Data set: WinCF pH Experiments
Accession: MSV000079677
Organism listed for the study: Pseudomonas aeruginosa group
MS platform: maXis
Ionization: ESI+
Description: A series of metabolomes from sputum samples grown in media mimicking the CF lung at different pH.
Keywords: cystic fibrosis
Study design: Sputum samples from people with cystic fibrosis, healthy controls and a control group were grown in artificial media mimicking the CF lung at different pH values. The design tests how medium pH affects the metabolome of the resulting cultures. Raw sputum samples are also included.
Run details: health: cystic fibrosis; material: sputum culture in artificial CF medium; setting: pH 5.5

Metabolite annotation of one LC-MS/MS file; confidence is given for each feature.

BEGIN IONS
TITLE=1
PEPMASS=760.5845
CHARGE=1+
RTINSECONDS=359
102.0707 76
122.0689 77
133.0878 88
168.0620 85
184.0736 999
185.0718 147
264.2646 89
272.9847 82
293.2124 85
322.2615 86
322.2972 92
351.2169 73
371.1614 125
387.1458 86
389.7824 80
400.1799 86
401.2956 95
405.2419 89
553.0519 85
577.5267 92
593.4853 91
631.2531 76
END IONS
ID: Fragments are those of a phosphatidylcholine. Mass fits PC 34:1, C42H82NO8P, as [M+H]+.
Peak assignments: 184.0736 C5H15NO4P+ | 293.2124 C18H29O3+ | 351.2169 C20H31O5+

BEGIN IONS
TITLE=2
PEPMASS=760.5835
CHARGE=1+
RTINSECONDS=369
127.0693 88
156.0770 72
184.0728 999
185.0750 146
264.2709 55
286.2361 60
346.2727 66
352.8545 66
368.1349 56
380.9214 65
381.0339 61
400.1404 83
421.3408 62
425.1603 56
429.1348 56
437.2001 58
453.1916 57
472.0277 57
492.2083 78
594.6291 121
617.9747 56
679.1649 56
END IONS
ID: PC 34:1, C42H82NO8P, [M+H]+; phosphatidylcholine by its class-specific fragments.
Peak assignments: 184.0728 C5H15NO4P+ | 286.2361 C16H32NO3+ | 346.2727 C22H36NO2+ | 421.3408 C23H50O4P+

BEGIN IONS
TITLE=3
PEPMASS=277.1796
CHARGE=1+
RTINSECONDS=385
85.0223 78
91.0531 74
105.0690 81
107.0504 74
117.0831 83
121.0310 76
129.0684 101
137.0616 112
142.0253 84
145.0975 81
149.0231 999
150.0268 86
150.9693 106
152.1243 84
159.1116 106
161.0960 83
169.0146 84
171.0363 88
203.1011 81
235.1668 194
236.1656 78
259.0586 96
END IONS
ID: Ion C17H25O3+, likely [M+H]+ of C17H24O3; structure open. Estimated probability 0.92.
Peak assignments: 91.0531 C7H7+ | 105.0690 C8H9+ | 149.0231 C8H5O3+ | 161.0960 C11H13O+
Candidates for C17H24O3 [M+H]+, with the chance of each: cyclandelate, CC1CC(OC(=O)C(O)c2ccccc2)CC(C)(C)C1 (22%) | CC(=CCOCc1ccccc1)CCC1OC1(C)CO (in silico) (3%) | none of these (75%)

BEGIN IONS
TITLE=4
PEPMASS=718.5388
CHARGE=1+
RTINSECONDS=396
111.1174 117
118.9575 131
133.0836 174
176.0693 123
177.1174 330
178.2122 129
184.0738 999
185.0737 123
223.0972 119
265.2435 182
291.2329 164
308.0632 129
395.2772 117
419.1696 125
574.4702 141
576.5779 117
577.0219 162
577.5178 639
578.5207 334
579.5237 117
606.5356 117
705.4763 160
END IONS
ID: Ion formula C39H77NO8P+; adduct and structure open. Class: Glycerophospholipids. Estimated probability 0.99.
Peak assignments: 111.1174 C8H15+ | 176.0693 C10H10NO2+ | 184.0738 C5H15NO4P+ | 223.0972 C12H15O4+ | 291.2329 C19H31O2+ | 395.2772 C23H39O5+ | 577.5178 C37H69O4+

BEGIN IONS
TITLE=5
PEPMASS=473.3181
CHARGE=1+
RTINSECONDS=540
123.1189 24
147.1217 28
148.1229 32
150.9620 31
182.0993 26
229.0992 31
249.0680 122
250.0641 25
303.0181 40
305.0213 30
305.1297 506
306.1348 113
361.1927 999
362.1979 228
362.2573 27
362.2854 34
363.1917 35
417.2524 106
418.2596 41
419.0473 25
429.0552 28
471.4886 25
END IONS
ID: Ion C29H46O3P+, likely [M+H]+ of C29H45O3P; structure open. Class: Benzene and substituted derivatives. Estimated probability 0.91.
Peak assignments: 305.1297 C17H22O3P+ | 361.1927 C21H30O3P+ | 417.2524 C25H38O3P+
Candidates for C29H45O3P [M+H]+, with the chance of each: CC(C)(C)c1ccc(OP(C)(=O)Oc2ccc(C(C)(C)C)cc2C(C)(C)C)c(C(C)(C)C)c1 (25%) | bis(2,4-ditert-butylphenyl) methyl phosphite, COP(Oc1ccc(C(C)(C)C)cc1C(C)(C)C)Oc1ccc(C(C)(C)C)cc1C(C)(C)C (14%) | Cc1cc(C(C)(C)C)c(OP(O)Oc2ccc(C(C)(C)C)cc2C(C)(C)C)c(C(C)(C)C)c1 (11%) | none of these (50%)

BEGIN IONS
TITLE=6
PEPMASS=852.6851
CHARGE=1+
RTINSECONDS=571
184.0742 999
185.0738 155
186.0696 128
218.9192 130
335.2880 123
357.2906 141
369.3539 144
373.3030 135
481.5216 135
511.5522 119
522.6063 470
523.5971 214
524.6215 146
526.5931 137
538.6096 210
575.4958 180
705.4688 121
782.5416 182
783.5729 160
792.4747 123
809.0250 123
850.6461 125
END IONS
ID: Level 3: PC O-42:4 | C50H94NO7P | [M+H]+. Sum composition; the individual chains are not resolved.
